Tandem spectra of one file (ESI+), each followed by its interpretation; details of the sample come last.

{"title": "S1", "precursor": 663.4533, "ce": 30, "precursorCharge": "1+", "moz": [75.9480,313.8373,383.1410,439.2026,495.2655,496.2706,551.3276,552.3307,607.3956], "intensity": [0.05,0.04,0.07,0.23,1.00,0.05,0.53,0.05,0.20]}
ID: Putatively Tris(2,4-di-tert-butylphenyl)phosphate (C42H63O4P, [M+H]+): CC(C)(C)c1ccc(OP(=O)(Oc2ccc(C(C)(C)C)cc2C(C)(C)C)Oc2ccc(C(C)(C)C)cc2C(C)(C)C)c(C(C)(C)C)c1. Observed at 1170 s.
Assigned peaks: 383.1410 C22H24O4P+; 439.2026 C26H32O4P+; 495.2655 C30H40O4P+; 551.3276 C34H48O4P+

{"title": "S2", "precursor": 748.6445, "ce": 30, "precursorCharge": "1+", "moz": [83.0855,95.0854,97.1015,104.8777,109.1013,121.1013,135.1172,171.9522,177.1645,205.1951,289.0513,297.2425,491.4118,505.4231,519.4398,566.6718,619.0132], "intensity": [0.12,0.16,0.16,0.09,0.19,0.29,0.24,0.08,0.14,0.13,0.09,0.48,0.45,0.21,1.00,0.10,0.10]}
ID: C46H86NO6+; most likely C46H82O6 as [M+NH4]+. No structure assigned. Confidence 0.95. Observed at 1171 s.
Assigned peaks: 83.0855 C6H11+; 95.0854 C7H11+; 97.1015 C7H13+; 109.1013 C8H13+; 121.1013 C9H13+; 135.1172 C10H15+; 205.1951 C15H25+; 297.2425 C18H33O3+; 505.4231 C32H57O4+; 519.4398 C33H59O4+

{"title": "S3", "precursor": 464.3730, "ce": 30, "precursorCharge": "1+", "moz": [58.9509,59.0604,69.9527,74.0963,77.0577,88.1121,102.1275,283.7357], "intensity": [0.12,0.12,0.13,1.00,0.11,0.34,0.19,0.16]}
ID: The ion is C28H50NO4+. Confidence 0.98. Observed at 1171 s.
Assigned peaks: 74.0963 C4H12N+; 88.1121 C5H14N+; 102.1275 C6H16N+

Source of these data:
Organism or sample type: Caenorhabditis elegans
Mass spectrometer: Thermo Orbitrap ID-X Tribrid
Medium: NGM plates with OP50, 51 mM NaCl
Time: day 1 adult
Material: whole worms (day 1 adults)
Method: positive mode lipidomics, C18
Genotype: osm-8(dr170) mutant
Sample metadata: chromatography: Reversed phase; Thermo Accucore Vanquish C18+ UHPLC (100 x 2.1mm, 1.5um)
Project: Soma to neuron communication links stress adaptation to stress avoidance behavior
